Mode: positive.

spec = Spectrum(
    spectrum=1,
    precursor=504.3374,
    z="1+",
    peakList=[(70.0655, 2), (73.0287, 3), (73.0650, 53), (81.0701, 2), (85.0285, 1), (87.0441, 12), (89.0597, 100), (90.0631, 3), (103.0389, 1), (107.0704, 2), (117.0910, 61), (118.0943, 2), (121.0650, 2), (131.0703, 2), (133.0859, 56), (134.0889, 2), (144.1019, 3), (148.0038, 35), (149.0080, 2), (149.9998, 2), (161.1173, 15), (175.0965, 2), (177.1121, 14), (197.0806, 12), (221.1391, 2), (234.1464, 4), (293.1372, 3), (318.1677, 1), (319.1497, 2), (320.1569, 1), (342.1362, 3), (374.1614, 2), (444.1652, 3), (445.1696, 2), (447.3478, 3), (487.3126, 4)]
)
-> Ion formula C22H50NO11+; adduct and structure open. (p = 0.99). RT = 3.3 min.
Assigned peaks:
- 197.0806 = C10H13O4+
- 177.1121 = C8H17O4+
- 161.1173 = C8H17O3+
- 117.0910 = C6H13O2+
- 89.0597 = C4H9O2+
- 87.0441 = C4H7O2+
- 73.0650 = C4H9O+

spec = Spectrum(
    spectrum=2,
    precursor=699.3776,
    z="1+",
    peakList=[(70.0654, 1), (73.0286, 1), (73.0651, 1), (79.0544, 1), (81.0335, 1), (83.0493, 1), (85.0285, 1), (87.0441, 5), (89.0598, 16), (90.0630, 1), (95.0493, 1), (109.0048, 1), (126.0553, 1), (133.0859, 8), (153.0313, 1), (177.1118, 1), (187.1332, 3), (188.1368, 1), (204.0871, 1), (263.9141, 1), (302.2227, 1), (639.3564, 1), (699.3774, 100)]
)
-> Likely formula C30H60O16 ([M+Na]+, ion C30H60NaO16+). Class: Organooxygen compounds. This ion alone may not settle the call. (p = 0.91). RT = 3.5 min.
Assigned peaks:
- 699.3774 = precursor
- 639.3564 = C28H56NaO14+ (C2H4O2 lost)
- 187.1332 = C10H19O3+
- 177.1118 = C8H17O4+
- 89.0598 = C4H9O2+
- 87.0441 = C4H7O2+
- 83.0493 = C5H7O+
- 81.0335 = C5H5O+
- 73.0286 = C3H5O2+

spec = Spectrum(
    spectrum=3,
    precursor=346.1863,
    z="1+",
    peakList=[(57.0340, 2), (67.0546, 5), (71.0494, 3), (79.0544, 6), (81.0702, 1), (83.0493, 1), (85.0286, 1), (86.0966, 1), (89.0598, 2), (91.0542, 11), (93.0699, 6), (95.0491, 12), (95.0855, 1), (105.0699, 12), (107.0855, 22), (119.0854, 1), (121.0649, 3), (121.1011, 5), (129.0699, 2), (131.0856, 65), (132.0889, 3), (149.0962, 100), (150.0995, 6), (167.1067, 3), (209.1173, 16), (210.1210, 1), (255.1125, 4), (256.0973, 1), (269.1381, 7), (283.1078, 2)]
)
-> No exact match. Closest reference: 2-(hydroxymethyl)-6-(6-hydroxy-6-methyl-3-propan-2-ylcyclohex-3-en-1-yl)oxyoxane-3,4,5-triol, CC(C)C1=CCC(C)(O)C(OC2OC(CO)C(O)C(O)C2O)C1 ([M+NH4]+ 350.2173), shifted by -4.0313 (-H4). Formula C16H24O7, [M+NH4]+. Treat the relationship as a lead only. RT = 4.0 min.
Assigned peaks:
- 167.1067 = C10H15O2+
- 149.0962 = C10H13O+
- 131.0856 = C10H11+
- 119.0854 = C9H11+
- 107.0855 = C8H11+
- 105.0699 = C8H9+
- 95.0855 = C7H11+
- 93.0699 = C7H9+
- 91.0542 = C7H7+
- 85.0286 = C4H5O2+
- 81.0702 = C6H9+
- 79.0544 = C6H7+
- 67.0546 = C5H7+

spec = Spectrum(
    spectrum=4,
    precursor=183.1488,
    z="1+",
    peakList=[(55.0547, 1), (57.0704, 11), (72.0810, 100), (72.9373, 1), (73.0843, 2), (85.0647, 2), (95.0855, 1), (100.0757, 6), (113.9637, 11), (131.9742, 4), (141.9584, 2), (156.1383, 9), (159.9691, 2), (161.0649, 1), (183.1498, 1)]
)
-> Likely formula C10H18N2O ([M+H]+, ion C10H19N2O+). (p = 0.97). RT = 3.3 min.
Assigned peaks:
- 183.1498 = precursor
- 156.1383 = C9H18NO+ (HCN lost)
- 100.0757 = C5H10NO+ (C5H9N lost)
- 72.0810 = C4H10N+
- 57.0704 = C4H9+

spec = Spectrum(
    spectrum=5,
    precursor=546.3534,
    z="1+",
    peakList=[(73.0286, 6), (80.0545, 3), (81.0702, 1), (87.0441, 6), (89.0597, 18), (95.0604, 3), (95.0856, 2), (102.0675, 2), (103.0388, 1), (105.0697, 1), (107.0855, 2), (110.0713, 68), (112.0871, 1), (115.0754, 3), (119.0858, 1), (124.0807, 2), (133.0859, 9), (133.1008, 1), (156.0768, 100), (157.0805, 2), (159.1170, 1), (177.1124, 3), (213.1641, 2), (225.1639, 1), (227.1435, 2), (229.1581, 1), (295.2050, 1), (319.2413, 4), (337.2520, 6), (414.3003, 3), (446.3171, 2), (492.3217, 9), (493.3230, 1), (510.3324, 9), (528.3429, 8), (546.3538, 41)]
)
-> Likely formula C30H47N3O6 ([M+H]+, ion C30H48N3O6+). (p = 0.96). RT = 4.3 min.
Assigned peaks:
- 546.3538 = precursor
- 528.3429 = C30H46N3O5+ (H2O lost)
- 510.3324 = C30H44N3O4+ (2 H2O lost)
- 492.3217 = C30H42N3O3+ (3 H2O lost)
- 337.2520 = C24H33O+
- 156.0768 = C6H10N3O2+
- 110.0713 = C5H8N3+
- 87.0441 = C4H7O2+
- 73.0286 = C3H5O2+
Possible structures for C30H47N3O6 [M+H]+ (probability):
- His-CA, CC(CCC(=O)NC(Cc1cnc[nH]1)C(=O)O)C1CCC2C3C(O)CC4CC(O)CCC4(C)C3CC(O)C12C (14%)
- His-bMCA, CC(CCC(=O)NC(Cc1cnc[nH]1)C(=O)O)C1CCC2C3C(O)C(O)C4CC(O)CCC4(C)C3CCC12C (in silico) (8%)
- other (78%)

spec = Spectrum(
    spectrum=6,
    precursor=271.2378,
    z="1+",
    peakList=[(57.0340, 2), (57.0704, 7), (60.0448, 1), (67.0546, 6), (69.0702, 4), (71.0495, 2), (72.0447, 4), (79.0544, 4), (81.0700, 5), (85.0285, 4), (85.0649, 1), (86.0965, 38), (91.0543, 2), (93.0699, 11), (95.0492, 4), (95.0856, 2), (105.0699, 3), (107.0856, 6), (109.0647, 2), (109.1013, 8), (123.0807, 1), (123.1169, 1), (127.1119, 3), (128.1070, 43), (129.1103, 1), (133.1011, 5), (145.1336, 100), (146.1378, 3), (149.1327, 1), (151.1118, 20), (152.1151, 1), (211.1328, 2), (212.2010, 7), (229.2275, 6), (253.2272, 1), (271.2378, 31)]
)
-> Likely formula C15H30N2O2 ([M+H]+, ion C15H31N2O2+). (p = 0.82). RT = 4.4 min.
Assigned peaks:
- 271.2378 = precursor
- 229.2275 = C13H29N2O+ (C2H2O lost)
- 212.2010 = C13H26NO+ (C2H5NO lost)
- 145.1336 = C7H17N2O+
- 128.1070 = C7H14NO+
- 109.1013 = C8H13+
- 107.0856 = C8H11+
- 93.0699 = C7H9+
- 86.0965 = C5H12N+
- 81.0700 = C6H9+
- 69.0702 = C5H9+
- 67.0546 = C5H7+
- 57.0704 = C4H9+
Possible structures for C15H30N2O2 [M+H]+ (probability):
- CCCCCCCC(=O)NCCCCCNC(C)=O (in silico) (20%)
- other (80%)

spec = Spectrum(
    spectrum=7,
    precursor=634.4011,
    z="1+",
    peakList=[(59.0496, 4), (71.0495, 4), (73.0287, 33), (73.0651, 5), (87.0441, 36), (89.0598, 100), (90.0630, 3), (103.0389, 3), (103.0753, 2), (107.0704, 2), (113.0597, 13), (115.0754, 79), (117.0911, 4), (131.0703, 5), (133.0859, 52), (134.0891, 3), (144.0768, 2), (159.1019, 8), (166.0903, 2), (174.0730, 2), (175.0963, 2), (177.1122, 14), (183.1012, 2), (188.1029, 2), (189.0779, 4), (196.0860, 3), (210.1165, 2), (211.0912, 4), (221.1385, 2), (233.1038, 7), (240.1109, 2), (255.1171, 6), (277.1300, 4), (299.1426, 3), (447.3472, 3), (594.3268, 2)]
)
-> Likely formula C28H56O14 ([M+NH4]+, ion C28H60NO14+). (p = 0.96). RT = 3.5 min.
Assigned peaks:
- 255.1171 = C20H15+
- 177.1122 = C8H17O4+
- 159.1019 = C8H15O3+
- 131.0703 = C6H11O3+
- 117.0911 = C6H13O2+
- 115.0754 = C6H11O2+
- 113.0597 = C6H9O2+
- 89.0598 = C4H9O2+
- 87.0441 = C4H7O2+
- 73.0651 = C4H9O+
- 73.0287 = C3H5O2+
Possible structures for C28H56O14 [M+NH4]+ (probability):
- C=COCCOCCOCCOCCOCCOCCOCCOCCOCCOCCOCCOCCOCCO (in silico) (9%)
- OCCOCCOCCOCCOCCOCCOCC=CCOCCOCCOCCOCCOCCOCCO (in silico) (4%)
- CCCC(=O)OCCOCCOCCOCCOCCOCCOCCOCCOCCOCCOCCOCCO (4%)
- other (83%)

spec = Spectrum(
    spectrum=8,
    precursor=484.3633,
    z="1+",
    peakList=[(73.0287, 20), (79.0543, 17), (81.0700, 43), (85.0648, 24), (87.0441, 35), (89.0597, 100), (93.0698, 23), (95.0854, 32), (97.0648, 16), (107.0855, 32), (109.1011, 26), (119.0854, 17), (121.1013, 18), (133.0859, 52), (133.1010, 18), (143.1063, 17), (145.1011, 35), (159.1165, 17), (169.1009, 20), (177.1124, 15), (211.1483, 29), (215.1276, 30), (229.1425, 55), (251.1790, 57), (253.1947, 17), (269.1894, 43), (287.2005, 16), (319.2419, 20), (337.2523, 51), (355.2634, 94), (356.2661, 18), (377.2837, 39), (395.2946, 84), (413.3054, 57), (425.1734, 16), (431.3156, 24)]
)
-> Likely formula C27H46O6 ([M+NH4]+, ion C27H50NO6+). (p = 0.97). RT = 4.3 min.
Assigned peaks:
- 431.3156 = C27H43O4+ (2 H2O + NH3 lost)
- 413.3054 = C27H41O3+ (H9NO3 lost)
- 395.2946 = C27H39O2+ (H11NO4 lost)
- 355.2634 = C24H35O2+
- 337.2523 = C24H33O+
- 253.1947 = C19H25+
- 251.1790 = C19H23+
- 229.1425 = C12H21O4+
- 215.1276 = C11H19O4+
- 211.1483 = C16H19+
- 169.1009 = C13H13+
- 159.1165 = C12H15+
- 145.1011 = C11H13+
- 143.1063 = C8H15O2+
- 121.1013 = C9H13+
- 119.0854 = C9H11+
- 109.1011 = C8H13+
- 107.0855 = C8H11+
- 97.0648 = C6H9O+
- 95.0854 = C7H11+
- 93.0698 = C7H9+
- 87.0441 = C4H7O2+
- 85.0648 = C5H9O+
- 81.0700 = C6H9+
- 79.0543 = C6H7+
- 73.0287 = C3H5O2+

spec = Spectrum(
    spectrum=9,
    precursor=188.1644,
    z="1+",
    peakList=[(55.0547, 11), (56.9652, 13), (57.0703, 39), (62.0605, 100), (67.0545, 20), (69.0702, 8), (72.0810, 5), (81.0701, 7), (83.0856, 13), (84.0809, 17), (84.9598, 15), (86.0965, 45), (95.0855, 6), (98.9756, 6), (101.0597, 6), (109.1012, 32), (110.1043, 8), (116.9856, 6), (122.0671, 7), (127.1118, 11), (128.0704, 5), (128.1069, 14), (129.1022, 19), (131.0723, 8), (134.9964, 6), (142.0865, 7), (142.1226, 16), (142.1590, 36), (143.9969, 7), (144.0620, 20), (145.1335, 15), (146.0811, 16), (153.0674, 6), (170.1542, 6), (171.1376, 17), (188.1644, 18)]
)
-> Likely formula C10H21NO2 ([M+H]+, ion C10H22NO2+). (p = 0.95). RT = 3.8 min.
Assigned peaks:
- 188.1644 = precursor
- 171.1376 = C10H19O2+ (NH3 lost)
- 170.1542 = C10H20NO+ (H2O lost)
- 142.1590 = C9H20N+ (CH2O2 lost)
- 142.1226 = C8H16NO+ (C2H6O lost)
- 128.1069 = C7H14NO+ (C3H8O lost)
- 127.1118 = C8H15O+ (C2H7NO lost)
- 109.1012 = C8H13+ (C2H9NO2 lost)
- 101.0597 = C5H9O2+ (C5H13N lost)
- 95.0855 = C7H11+ (C3H11NO2 lost)
- 86.0965 = C5H12N+
- 84.0809 = C5H10N+
- 83.0856 = C6H11+
- 81.0701 = C6H9+
- 72.0810 = C4H10N+
- 69.0702 = C5H9+
- 67.0545 = C5H7+
- 62.0605 = C2H8NO+
- 57.0703 = C4H9+
- 55.0547 = C4H7+
Possible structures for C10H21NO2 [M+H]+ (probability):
- NAE 8:0, CCCCCCCC(=O)NCCO (44%)
- other (56%)

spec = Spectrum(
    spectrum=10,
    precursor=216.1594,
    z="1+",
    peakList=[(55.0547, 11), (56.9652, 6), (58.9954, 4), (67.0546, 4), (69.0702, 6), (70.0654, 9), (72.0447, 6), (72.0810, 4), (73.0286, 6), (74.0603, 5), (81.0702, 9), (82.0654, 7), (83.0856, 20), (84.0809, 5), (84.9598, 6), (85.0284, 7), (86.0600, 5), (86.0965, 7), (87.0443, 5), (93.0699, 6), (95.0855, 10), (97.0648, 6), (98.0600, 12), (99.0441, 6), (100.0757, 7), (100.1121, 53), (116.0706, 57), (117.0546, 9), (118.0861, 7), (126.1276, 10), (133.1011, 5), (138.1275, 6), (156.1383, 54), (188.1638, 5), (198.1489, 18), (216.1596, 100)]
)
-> Ion formula C11H22NO3+; adduct and structure open. (p = 0.99). RT = 3.2 min.
Assigned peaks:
- 216.1596 = precursor
- 198.1489 = C11H20NO2+ (H2O lost)
- 188.1638 = C10H22NO2+ (CO lost)
- 156.1383 = C9H18NO+ (C2H4O2 lost)
- 138.1275 = C9H16N+ (C2H6O3 lost)
- 126.1276 = C8H16N+ (C3H6O3 lost)
- 118.0861 = C5H12NO2+ (C6H10O lost)
- 117.0546 = C5H9O3+ (C6H13N lost)
- 116.0706 = C5H10NO2+
- 100.1121 = C6H14N+
- 100.0757 = C5H10NO+
- 99.0441 = C5H7O2+
- 98.0600 = C5H8NO+
- 97.0648 = C6H9O+
- 95.0855 = C7H11+
- 93.0699 = C7H9+
- 87.0443 = C4H7O2+
- 86.0965 = C5H12N+
- 86.0600 = C4H8NO+
- 85.0284 = C4H5O2+
- 84.0809 = C5H10N+
- 83.0856 = C6H11+
- 82.0654 = C5H8N+
- 81.0702 = C6H9+
- 74.0603 = C3H8NO+
- 73.0286 = C3H5O2+
- 72.0810 = C4H10N+
- 72.0447 = C3H6NO+
- 70.0654 = C4H8N+
- 69.0702 = C5H9+
- 67.0546 = C5H7+
- 55.0547 = C4H7+

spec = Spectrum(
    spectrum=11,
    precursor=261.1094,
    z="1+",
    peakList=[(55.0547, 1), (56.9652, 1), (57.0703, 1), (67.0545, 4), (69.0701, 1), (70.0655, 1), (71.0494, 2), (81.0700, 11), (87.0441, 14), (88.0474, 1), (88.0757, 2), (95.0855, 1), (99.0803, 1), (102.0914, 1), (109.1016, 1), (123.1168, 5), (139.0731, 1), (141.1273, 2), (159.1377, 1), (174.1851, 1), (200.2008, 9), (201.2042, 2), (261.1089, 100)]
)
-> Ion formula C13H18NaO4+; adduct and structure open. This ion alone may not settle the call. (p = 0.92). RT = 4.3 min.
Assigned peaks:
- 261.1089 = precursor
- 141.1273 = C9H17O+
- 139.0731 = C6H12NaO2+
- 123.1168 = C9H15+
- 99.0803 = C6H11O+
- 95.0855 = C7H11+
- 87.0441 = C4H7O2+
- 81.0700 = C6H9+
- 71.0494 = C4H7O+
- 69.0701 = C5H9+
- 67.0545 = C5H7+

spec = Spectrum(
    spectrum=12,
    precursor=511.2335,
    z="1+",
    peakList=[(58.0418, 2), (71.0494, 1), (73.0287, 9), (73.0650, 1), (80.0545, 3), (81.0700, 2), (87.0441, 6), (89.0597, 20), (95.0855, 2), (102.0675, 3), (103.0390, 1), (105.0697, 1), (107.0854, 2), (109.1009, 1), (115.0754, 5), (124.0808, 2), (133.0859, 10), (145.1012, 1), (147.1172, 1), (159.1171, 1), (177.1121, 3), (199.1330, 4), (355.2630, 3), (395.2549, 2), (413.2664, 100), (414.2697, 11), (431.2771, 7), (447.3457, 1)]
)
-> Likely formula C24H40O8S ([M+Na]+, ion C24H40NaO8S+). (p = 0.98). RT = 4.2 min.
Assigned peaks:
- 431.2771 = C24H40NaO5+ (SO3 lost)
- 413.2664 = C24H38NaO4+ (H2O4S lost)
- 115.0754 = C6H11O2+
- 89.0597 = C4H9O2+
- 87.0441 = C4H7O2+
- 73.0287 = C3H5O2+

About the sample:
Source: Homo sapiens
Mass spectrometer: Q Exactive
Study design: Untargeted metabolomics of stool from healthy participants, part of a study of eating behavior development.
Clinical group: healthy
Material: stool
Method: C18 RP-UHPLC, Q Exactive, positive mode
Extract: ethanol-water (9:1)
Dataset: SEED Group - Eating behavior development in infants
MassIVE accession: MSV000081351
